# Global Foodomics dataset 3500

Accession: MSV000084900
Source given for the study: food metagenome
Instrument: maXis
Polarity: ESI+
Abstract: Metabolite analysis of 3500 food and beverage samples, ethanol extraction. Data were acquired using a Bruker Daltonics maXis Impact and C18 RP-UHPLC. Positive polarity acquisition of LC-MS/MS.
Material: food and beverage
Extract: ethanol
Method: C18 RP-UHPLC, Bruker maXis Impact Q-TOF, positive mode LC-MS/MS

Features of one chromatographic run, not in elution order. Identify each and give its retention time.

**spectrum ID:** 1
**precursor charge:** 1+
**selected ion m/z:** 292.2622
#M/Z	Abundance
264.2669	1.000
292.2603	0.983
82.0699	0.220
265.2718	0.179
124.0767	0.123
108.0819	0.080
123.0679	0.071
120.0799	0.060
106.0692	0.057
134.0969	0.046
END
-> Ion C19H34NO+, likely [M+H]+ of C19H33NO; structure open. Confidence 0.97. It comes off at 8.9 min.
Ranked candidates for C19H33NO [M+H]+: Mycalazal 14, CCCCCCCCCCCCCCc1ccc(C=O)[nH]1 0.16; 4-tetradecyl-1H-pyrrole-2-carbaldehyde, CCCCCCCCCCCCCCc1c[nH]c(C=O)c1 0.04; CC(C)CCCCCCCCCCCc1ccc(C=O)[nH]1 (in silico) 0.03; not listed 0.77

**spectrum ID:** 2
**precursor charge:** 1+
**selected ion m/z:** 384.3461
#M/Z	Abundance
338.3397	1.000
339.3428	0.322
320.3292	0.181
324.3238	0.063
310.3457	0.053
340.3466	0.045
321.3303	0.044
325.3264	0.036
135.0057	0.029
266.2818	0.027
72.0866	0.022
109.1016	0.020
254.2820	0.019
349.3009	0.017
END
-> Ion C23H46NO3+, likely [M+H]+ of C23H45NO3; structure open. Confidence 0.95. It comes off at 8.0 min.
Ranked candidates for C23H45NO3 [M+H]+: 2-amino-8-oxotricosanoic acid, CCCCCCCCCCCCCCCC(=O)CCCCCC(N)C(=O)O 0.14; 23-amino-23-oxotricosanoic acid, NC(=O)CCCCCCCCCCCCCCCCCCCCCC(=O)O 0.06; not listed 0.80

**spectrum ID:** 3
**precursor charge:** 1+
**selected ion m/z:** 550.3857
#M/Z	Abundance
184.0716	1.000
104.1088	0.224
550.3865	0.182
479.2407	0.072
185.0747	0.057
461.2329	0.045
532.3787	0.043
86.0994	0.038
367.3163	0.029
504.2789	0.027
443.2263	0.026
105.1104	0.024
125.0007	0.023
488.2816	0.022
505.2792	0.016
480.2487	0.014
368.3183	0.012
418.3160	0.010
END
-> Neutral losses: H2O (water) to 532.3787. Characteristic ions: 184.0716 phosphocholine head group. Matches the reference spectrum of LPC 20:1 or its isomer PC O-20:1: C28H56NO7P, ion [M+H]+. The isomer LPC 20:1 fits about as well. Class: lysophosphatidylcholine. It comes off at 7.9 min.

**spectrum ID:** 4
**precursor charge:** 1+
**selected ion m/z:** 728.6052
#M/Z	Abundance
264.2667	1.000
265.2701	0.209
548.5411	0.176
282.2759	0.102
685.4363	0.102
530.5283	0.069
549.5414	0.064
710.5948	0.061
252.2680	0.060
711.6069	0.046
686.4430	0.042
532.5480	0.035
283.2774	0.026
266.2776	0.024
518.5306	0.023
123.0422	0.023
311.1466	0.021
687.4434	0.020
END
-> C42H81NO8, [M+H]+: HexCer 18:1;O2/18:0 or an isomer (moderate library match). Belongs to hexosylceramide. It comes off at 11.2 min.

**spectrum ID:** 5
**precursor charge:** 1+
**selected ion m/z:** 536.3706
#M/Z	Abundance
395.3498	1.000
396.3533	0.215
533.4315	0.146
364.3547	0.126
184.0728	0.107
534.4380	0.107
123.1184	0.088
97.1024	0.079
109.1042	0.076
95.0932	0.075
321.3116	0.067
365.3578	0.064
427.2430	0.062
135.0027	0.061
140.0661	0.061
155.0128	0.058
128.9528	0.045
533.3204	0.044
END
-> The ion is C27H55NO7P+. Class: Glycerophospholipids. Confidence 1.00. It comes off at 8.4 min.

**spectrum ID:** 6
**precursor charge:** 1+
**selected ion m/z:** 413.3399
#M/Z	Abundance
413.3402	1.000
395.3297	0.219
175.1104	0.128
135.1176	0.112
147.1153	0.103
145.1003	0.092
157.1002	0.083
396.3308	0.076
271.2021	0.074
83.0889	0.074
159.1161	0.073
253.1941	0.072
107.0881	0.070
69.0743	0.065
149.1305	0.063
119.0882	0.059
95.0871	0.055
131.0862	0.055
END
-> Peaks explained: 395.3297 C28H43O+, 175.1104 C12H15O+, 147.1153 C11H15+, 135.1176 C10H15+. The ion is C28H45O2+. Class: Steroids and steroid derivatives. Confidence 0.98. It comes off at 9.6 min.
Ranked candidates for C28H44O2 [M+H]+: 1alpha-hydroxyvitamin D2, C=C1C(=CC=C2CCCC3(C)C2CCC3C(C)C=CC(C)C(C)C)CC(O)CC1O 0.47; 25-hydroxyvitamin D2, C=C1CCC(O)CC1=CC=C1CCCC2(C)C1CCC2C(C)C=CC(C)C(C)(C)O 0.12; 3b-Hydroxy-ergosta-5,22-dien-7-one, CC(C)C(C)C=CC(C)C1CCC2C3C(=O)C=C4CC(O)CCC4(C)C3CCC12C 0.05; not listed 0.36

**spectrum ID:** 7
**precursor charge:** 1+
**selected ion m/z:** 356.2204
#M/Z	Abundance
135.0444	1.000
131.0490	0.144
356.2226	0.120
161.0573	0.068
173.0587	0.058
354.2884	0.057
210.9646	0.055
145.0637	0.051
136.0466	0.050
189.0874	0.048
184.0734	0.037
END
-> The ion is C22H30NO3+. Class: Benzodioxoles. Confidence 1.00. It comes off at 7.6 min.

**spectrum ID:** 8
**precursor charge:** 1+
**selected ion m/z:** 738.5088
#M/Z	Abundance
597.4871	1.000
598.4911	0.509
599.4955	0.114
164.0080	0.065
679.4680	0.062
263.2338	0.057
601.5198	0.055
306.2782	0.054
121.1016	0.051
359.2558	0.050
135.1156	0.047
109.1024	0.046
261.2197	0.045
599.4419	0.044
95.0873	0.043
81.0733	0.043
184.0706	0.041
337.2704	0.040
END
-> Ion C41H73NO8P+, likely [M+H]+ of C41H72NO8P; structure open. Class: Glycerophospholipids. Confidence 0.97. It comes off at 10.2 min.

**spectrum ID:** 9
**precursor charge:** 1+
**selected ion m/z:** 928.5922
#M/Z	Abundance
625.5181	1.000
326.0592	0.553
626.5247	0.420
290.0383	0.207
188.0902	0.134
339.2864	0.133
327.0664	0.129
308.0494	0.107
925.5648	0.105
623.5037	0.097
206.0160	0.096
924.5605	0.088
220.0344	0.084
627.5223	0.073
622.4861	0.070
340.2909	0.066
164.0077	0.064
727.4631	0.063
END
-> Ion C49H87NO13P+, likely [M+H]+ of C49H86NO13P; structure open. Class: Glycerophospholipids. Confidence 0.91. It comes off at 10.7 min.

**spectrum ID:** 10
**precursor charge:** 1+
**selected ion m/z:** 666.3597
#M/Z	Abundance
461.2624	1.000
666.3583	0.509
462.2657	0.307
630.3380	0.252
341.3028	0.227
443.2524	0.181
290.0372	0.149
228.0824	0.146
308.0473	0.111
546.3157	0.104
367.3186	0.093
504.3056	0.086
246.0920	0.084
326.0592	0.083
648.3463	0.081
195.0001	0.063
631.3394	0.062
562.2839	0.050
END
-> Ion C29H58NNaO12P+, likely [M+Na]+ of C29H58NO12P; structure open. Class: Glycerophospholipids. Confidence 0.95. It comes off at 7.5 min.
Ranked candidates for C29H58NO12P [M+Na]+: CCCCCCCCCCCCCCCCCC(=O)OCC(O)COP(=O)(O)OCCNCC1(O)OCC(O)C(O)C1O 0.11; CCCCCCCCCCCCCCCCCC(=O)OCC(O)COP(=O)(O)OCCNC1OC(CO)C(O)C(O)C1O (in silico) 0.05; CCCCCCCCCCCCCCCCCC(=O)OC(CO)COP(=O)(O)OCCNCC1(O)OCC(O)C(O)C1O 0.04; not listed 0.80

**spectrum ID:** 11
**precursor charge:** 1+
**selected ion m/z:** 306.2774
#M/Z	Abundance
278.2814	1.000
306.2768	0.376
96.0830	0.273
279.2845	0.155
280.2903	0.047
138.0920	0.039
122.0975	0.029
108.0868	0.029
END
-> Ion C20H36NO+, likely [M+H]+ of C20H35NO; structure open. Confidence 0.98. It comes off at 9.0 min.

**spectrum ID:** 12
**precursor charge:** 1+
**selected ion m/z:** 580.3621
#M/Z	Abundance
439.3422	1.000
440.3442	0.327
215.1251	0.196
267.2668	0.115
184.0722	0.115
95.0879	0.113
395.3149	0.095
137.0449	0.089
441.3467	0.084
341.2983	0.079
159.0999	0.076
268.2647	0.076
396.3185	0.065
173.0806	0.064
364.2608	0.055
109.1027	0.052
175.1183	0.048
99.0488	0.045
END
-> The ion is C28H55NO9P+. Class: Glycerophospholipids. Confidence 0.98. It comes off at 8.1 min.

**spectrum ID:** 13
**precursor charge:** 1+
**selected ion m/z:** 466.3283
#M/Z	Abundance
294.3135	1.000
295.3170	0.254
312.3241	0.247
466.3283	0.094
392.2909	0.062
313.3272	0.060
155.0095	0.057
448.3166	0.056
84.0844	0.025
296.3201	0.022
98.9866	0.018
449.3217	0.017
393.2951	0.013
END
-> Main product ions: 392.2909 C20H43NO4P+, 312.3241 C20H42NO+, 294.3135 C20H40N+. The ion is C23H49NO6P+. Class: Glycerophospholipids. Confidence 1.00. It comes off at 7.9 min.

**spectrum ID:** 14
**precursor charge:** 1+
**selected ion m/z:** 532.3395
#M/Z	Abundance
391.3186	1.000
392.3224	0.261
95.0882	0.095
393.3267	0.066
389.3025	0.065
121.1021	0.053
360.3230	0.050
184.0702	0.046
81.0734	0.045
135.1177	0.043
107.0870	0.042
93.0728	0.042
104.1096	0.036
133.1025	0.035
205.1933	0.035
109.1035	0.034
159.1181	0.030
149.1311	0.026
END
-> LPE 22:3, C27H50NO7P, [M+H]+; lysophosphatidylethanolamine by its class-specific fragments. It comes off at 7.6 min.

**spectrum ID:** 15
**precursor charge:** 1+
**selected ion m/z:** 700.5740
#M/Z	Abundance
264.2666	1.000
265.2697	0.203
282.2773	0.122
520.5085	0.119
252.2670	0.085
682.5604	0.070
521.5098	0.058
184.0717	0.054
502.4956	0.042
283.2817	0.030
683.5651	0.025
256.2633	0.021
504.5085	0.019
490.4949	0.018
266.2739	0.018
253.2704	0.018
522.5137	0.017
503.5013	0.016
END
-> Neutral losses: H2O (water) to 682.5604, C6H12O6 (a hexose) to 520.5085. Marker ions: 264.2666 d18:1 sphingoid base. Level 3: C40H77NO8 | [M+H]+ | HexCer 18:1;O2/16:0 or isomer. Compound class: hexosylceramide. It comes off at 10.6 min.

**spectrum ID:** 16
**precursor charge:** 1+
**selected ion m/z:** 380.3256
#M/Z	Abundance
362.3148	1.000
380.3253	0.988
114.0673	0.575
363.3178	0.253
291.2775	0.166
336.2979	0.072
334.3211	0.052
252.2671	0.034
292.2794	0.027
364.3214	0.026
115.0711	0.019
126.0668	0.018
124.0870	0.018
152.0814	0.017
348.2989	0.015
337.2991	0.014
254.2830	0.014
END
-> Ion C22H42N3O2+, likely [M+H]+ of C22H41N3O2; structure open. Confidence 0.91. It comes off at 7.7 min.

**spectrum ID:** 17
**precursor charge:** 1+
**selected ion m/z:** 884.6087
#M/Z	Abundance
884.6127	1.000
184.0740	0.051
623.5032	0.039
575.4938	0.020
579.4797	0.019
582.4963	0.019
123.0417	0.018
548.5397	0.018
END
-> Level 3: PC 44:9 | C52H86NO8P | [M+H]+. It comes off at 10.2 min.

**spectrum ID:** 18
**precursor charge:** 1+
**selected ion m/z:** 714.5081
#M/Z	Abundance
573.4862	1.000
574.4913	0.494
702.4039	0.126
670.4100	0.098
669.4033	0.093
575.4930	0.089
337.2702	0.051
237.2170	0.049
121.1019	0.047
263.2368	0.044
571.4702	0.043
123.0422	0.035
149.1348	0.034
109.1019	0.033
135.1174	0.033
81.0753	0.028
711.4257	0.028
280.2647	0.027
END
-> Ion C39H73NO8P+, likely [M+H]+ of C39H72NO8P; structure open. Class: Glycerophospholipids. Confidence 0.93. It comes off at 10.7 min.
